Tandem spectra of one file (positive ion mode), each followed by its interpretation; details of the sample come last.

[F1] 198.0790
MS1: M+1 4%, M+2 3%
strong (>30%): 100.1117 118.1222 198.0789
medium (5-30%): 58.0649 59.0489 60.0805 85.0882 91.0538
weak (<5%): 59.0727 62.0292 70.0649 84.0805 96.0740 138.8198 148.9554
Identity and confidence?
Ion formula probably C6H16NO4S+. Retention time: 3.8 min. Collision energy 35.
Peaks: 58.0649 C3H8N+ loss of C3H8O4S; 59.0489 C3H7O+ loss of C3H9NO3S; 60.0805 C3H10N+ loss of C3H6O4S; 100.1117 C6H14N+ loss of H2O4S; 118.1222 C6H16NO+ loss of SO3; 198.0789 precursor

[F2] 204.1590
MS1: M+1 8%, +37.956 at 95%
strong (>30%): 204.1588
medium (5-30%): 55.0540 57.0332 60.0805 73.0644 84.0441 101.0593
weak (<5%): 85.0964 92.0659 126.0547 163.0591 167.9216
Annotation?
Composition C10H22NO3+; not identified further. Retention time: 3.9 min. Collision energy 35.
Peaks: 55.0540 C4H7+ loss of C6H15NO3; 57.0332 C3H5O+ loss of C7H17NO2; 60.0805 C3H10N+ loss of C7H12O3; 73.0644 C4H9O+ loss of C6H13NO2; 84.0441 C4H6NO+ loss of C6H16O2; 101.0593 C5H9O2+ loss of C5H13NO; 204.1588 precursor

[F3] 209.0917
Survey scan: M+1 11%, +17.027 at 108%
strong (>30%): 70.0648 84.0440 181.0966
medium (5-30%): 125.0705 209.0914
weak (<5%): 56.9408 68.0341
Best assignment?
Composition C10H13N2O3+; not identified further. Retention time: 3.9 min. Collision energy 35.
Peaks: 70.0648 C4H8N+ loss of C6H5NO3; 84.0440 C4H6NO+ loss of C6H7NO2; 125.0705 C6H9N2O+ loss of C4H4O2; 181.0966 C9H13N2O2+ loss of CO; 209.0914 precursor

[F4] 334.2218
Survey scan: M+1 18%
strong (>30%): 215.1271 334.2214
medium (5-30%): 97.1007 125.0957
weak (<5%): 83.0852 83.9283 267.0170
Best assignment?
Level 4: C16H32NO6+. Retention time: 3.9 min. Collision energy 35.
Peaks: 97.1007 C7H13+; 125.0957 C8H13O+; 215.1271 C11H19O4+ loss of C5H13NO2; 334.2214 precursor

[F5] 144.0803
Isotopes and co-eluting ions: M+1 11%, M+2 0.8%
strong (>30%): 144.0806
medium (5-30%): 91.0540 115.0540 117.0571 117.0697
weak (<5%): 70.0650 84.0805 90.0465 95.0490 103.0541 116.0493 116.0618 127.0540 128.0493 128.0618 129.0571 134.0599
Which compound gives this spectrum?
Composition C10H10N+; not identified further. Retention time: 3.9 min. Collision energy 35.
Peaks: 91.0540 C7H7+ loss of C3H3N; 103.0541 C8H7+ loss of C2H3N; 115.0540 C9H7+ loss of CH3N; 116.0493 C8H6N+ loss of C2H4; 117.0571 C8H7N+•; 117.0697 C9H9+ loss of HCN; 127.0540 C10H7+ loss of NH3; 128.0493 C9H6N+ loss of CH4; 144.0806 precursor

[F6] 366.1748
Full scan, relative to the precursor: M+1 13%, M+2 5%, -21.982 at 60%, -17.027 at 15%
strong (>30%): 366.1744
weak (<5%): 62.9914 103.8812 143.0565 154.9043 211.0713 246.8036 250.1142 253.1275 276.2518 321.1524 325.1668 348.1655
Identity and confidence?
Not annotated. Retention time: 4.0 min. Collision energy 35.

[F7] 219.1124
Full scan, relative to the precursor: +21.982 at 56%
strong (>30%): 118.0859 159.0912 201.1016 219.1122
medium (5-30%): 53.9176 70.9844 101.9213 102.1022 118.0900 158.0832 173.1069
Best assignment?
Likely formula C12H14N2O2 ([M+H]+, ion C12H15N2O2+). Retention time: 4.0 min. Collision energy 35.
Peaks: 159.0912 C10H11N2+ loss of C2H4O2; 173.1069 C11H13N2+ loss of CH2O2; 201.1016 C12H13N2O+ loss of H2O; 219.1122 precursor
Structure candidates for C12H14N2O2 [M+H]+, most likely first: 23% 3-(5,6-dimethyl-1H-benzimidazol-2-yl)propanoic acid, Cc1cc2nc(CCC(=O)O)[nH]c2cc1C; 77% not listed

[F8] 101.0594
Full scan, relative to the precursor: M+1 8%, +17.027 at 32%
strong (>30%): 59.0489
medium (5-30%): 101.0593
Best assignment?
Composition C5H9O2+; not identified further. Possibly formed in the source. Retention time: 4.1 min. Collision energy 35.
Peaks: 59.0489 C3H7O+ loss of C2H2O; 101.0593 precursor

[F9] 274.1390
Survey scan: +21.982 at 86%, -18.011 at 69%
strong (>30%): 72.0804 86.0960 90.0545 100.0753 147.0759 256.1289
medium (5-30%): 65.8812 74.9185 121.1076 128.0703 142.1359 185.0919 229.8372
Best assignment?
Likely formula C11H19N3O5 ([M+H]+, ion C11H20N3O5+). Retention time: 4.1 min. Collision energy 35.
Peaks: 72.0804 C4H10N+; 86.0960 C5H12N+ loss of C6H8N2O5; 90.0545 C3H8NO2+ loss of C8H12N2O3; 100.0753 C5H10NO+ loss of C6H10N2O4; 128.0703 C6H10NO2+ loss of C5H10N2O3; 147.0759 C5H11N2O3+ loss of C6H9NO2; 185.0919 C8H13N2O3+ loss of C3H7NO2; 256.1289 C11H18N3O4+ loss of H2O
Structure candidates for C11H19N3O5 [M+H]+, most likely first: 20% CC(NC(=O)CNC(=O)C(NC=O)C(C)C)C(=O)O (in silico); 3% CC(NC(=O)C(NC=O)C(C)C)C(=O)NCC(=O)O (in silico); 77% not listed

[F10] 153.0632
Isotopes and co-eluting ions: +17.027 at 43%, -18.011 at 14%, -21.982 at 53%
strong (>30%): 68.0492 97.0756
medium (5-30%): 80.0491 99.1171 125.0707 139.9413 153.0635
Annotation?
Composition C5H10N2NaO2+; not identified further. Another ion of the same compound would help confirm this. Retention time: 4.1 min. Collision energy 35.
Peaks: 68.0492 C4H6N+ loss of CH4NNaO2; 80.0491 C5H6N+ loss of H4NNaO2; 153.0635 precursor

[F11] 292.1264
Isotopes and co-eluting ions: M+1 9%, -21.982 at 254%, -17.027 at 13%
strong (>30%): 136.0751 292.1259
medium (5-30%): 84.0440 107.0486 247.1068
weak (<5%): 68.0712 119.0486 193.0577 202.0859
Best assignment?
Likely formula C12H19N3O4 ([M+Na]+, ion C12H19N3NaO4+). Another ion of the same compound would help confirm this. Retention time: 4.2 min. Collision energy 35.
Peaks: 84.0440 C4H6NO+; 107.0486 C7H7O+ loss of C5H12N3NaO3; 119.0486 C8H7O+ loss of C4H12N3NaO3; 136.0751 C8H10NO+ loss of C4H9N2NaO3; 193.0577 C7H10N2NaO3+ loss of C5H9NO; 202.0859 C12H12NO2+ loss of H7N2NaO2; 292.1259 precursor

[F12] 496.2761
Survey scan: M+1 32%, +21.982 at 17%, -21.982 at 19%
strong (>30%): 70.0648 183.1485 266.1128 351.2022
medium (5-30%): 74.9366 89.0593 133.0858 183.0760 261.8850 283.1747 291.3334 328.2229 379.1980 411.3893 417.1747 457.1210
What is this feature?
Likely formula C23H37N5O7 ([M+H]+, ion C23H38N5O7+). Retention time: 4.2 min. Collision energy 35.
Peaks: 70.0648 C4H8N+; 89.0593 C4H9O2+; 133.0858 C6H13O3+; 183.0760 C8H11N2O3+; 183.1485 C10H19N2O+; 266.1128 C12H16N3O4+; 351.2022 C17H27N4O4+ loss of C6H11NO3
Structure candidates for C23H37N5O7 [M+H]+, most likely first: 8% CCC(C)C(NC(=O)C1CCCN1C(=O)CNC(=O)C1CCC(=O)N1)C(=O)NC(C(=O)O)C(C)C (in silico); 6% CC(C)CC(NC(=O)C1CCCN1C(=O)CNC(=O)C1CCC(=O)N1)C(=O)NC(C(=O)O)C(C)C (in silico); 86% not listed

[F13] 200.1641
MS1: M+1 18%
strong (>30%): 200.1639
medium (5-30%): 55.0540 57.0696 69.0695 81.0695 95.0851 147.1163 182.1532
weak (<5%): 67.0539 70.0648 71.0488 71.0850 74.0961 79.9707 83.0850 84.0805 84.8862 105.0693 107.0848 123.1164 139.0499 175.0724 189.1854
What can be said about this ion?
Composition C11H22NO2+; not identified further. Retention time: 4.2 min. Collision energy 35.
Peaks: 55.0540 C4H7+ loss of C7H15NO2; 57.0696 C4H9+ loss of C7H13NO2; 67.0539 C5H7+ loss of C6H15NO2; 69.0695 C5H9+ loss of C6H13NO2; 70.0648 C4H8N+ loss of C7H14O2; 71.0488 C4H7O+ loss of C7H15NO; 71.0850 C5H11+ loss of C6H11NO2; 74.0961 C4H12N+ loss of C7H10O2; 81.0695 C6H9+ loss of C5H13NO2; 83.0850 C6H11+ loss of C5H11NO2; 84.0805 C5H10N+ loss of C6H12O2; 95.0851 C7H11+ loss of C4H11NO2; 105.0693 C8H9+ loss of C3H13NO2; 107.0848 C8H11+ loss of C3H11NO2; 123.1164 C9H15+ loss of C2H7NO2; 147.1163 C11H15+ loss of 2 H2O + NH3; 182.1532 C11H20NO+ loss of H2O; 200.1639 precursor

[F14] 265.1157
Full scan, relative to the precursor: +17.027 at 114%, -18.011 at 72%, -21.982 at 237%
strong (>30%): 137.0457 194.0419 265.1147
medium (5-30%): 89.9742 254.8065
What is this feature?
Composition C11H18N2NaO4+; not identified further. Another ion of the same compound would help confirm this. Retention time: 4.2 min. Collision energy 35.
Peaks: 137.0457 C7H7NO2+•; 194.0419 C7H9NNaO4+ loss of C4H9N; 265.1147 precursor

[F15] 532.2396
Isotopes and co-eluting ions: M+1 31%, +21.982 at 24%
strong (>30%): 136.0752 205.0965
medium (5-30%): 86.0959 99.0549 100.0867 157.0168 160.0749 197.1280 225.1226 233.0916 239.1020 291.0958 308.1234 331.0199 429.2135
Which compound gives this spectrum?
Likely formula C25H33N5O8 ([M+H]+, ion C25H34N5O8+). Retention time: 4.4 min. Collision energy 35.
Peaks: 86.0959 C5H12N+; 99.0549 C4H7N2O+; 100.0867 C4H10N3+; 136.0752 C8H10NO+; 160.0749 C10H10NO+; 197.1280 C10H17N2O2+; 205.0965 C11H13N2O2+; 225.1226 C11H17N2O3+; 233.0916 C12H13N2O3+; 239.1020 C11H15N2O4+; 291.0958 C14H15N2O5+; 308.1234 C14H18N3O5+
Structure candidates for C25H33N5O8 [M+H]+, most likely first: 9% C=C(NC(=O)C(CC(C)C)NC(=O)C1CCC(=O)N1)C(=O)NC(Cc1ccc(O)cc1)C(=O)NCC(=O)O (in silico); 8% C=C(NC(=O)C(NC(=O)C1CCC(=O)N1)C(C)CC)C(=O)NC(Cc1ccc(O)cc1)C(=O)NCC(=O)O (in silico); 83% not listed

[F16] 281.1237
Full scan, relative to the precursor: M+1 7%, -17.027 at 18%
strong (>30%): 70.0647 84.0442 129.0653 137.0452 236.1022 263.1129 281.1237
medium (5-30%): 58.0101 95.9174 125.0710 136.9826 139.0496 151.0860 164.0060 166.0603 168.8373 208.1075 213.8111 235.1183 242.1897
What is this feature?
Ion formula probably C12H17N4O4+. Retention time: 4.4 min. Collision energy 35.
Peaks: 70.0647 C4H8N+; 84.0442 C4H6NO+ loss of C8H11N3O3; 125.0710 C6H9N2O+ loss of C6H8N2O3; 129.0653 C5H9N2O2+ loss of C7H8N2O2; 137.0452 C5H5N4O+ loss of C7H12O3; 139.0496 C6H7N2O2+ loss of C6H10N2O2; 151.0860 C8H11N2O+ loss of C4H6N2O3; 166.0603 C7H8N3O2+ loss of C5H9NO2; 208.1075 C10H14N3O2+ loss of C2H3NO2; 235.1183 C11H15N4O2+ loss of CH2O2; 236.1022 C11H14N3O3+ loss of CH3NO; 263.1129 C12H15N4O3+ loss of H2O; 281.1237 precursor

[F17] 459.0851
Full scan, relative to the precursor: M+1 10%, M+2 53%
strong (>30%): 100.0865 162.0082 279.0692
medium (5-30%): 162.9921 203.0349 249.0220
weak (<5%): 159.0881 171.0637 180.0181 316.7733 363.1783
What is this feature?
No confident match or formula. Retention time: 4.4 min. Collision energy 35.

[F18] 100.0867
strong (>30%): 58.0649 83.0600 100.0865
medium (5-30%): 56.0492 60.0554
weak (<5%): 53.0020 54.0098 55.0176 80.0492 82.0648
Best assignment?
Composition C4H10N3+; not identified further. Retention time: 4.4 min. Collision energy 35.
Peaks: 56.0492 C3H6N+ loss of CH4N2; 58.0649 C3H8N+ loss of CH2N2; 83.0600 C4H7N2+ loss of NH3; 100.0865 precursor

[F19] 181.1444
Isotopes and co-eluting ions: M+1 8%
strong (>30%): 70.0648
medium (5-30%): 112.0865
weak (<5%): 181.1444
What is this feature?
Composition C9H17N4+; not identified further. Retention time: 4.6 min. Collision energy 35.
Peaks: 70.0648 C4H8N+ loss of C5H9N3; 112.0865 C5H10N3+ loss of C4H7N; 181.1444 precursor

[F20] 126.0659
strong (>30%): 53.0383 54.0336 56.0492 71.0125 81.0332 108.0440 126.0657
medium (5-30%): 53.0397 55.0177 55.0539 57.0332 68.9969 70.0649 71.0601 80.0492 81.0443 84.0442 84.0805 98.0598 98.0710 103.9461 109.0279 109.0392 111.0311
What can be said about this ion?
Likely formula C5H7N3O ([M+H]+, ion C5H8N3O+). Retention time: 4.6 min. Collision energy 35.
Peaks: 53.0383 C4H5+ loss of CH3N3O; 54.0336 C3H4N+ loss of C2H4N2O; 55.0177 C3H3O+ loss of C2H5N3; 55.0539 C4H7+ loss of CHN3O; 56.0492 C3H6N+ loss of C2H2N2O; 57.0332 C3H5O+ loss of C2H3N3; 70.0649 C4H8N+ loss of CN2O; 71.0601 C3H7N2+ loss of C2HNO; 81.0443 C4H5N2+ loss of CH3NO; 84.0442 C4H6NO+ loss of CH2N2; 98.0710 C4H8N3+ loss of CO; 109.0392 C5H5N2O+ loss of NH3; 126.0657 precursor

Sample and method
Organism or sample type: Homo sapiens
Acquired on: Obitrap ID-X Tribrid
Material: tibial bone
Time: 790 days post-mortem
Clinical group: deceased body donor
Decomposition stage: Skeletonised
Method: HILIC, positive ESI, metabolomics
Dataset: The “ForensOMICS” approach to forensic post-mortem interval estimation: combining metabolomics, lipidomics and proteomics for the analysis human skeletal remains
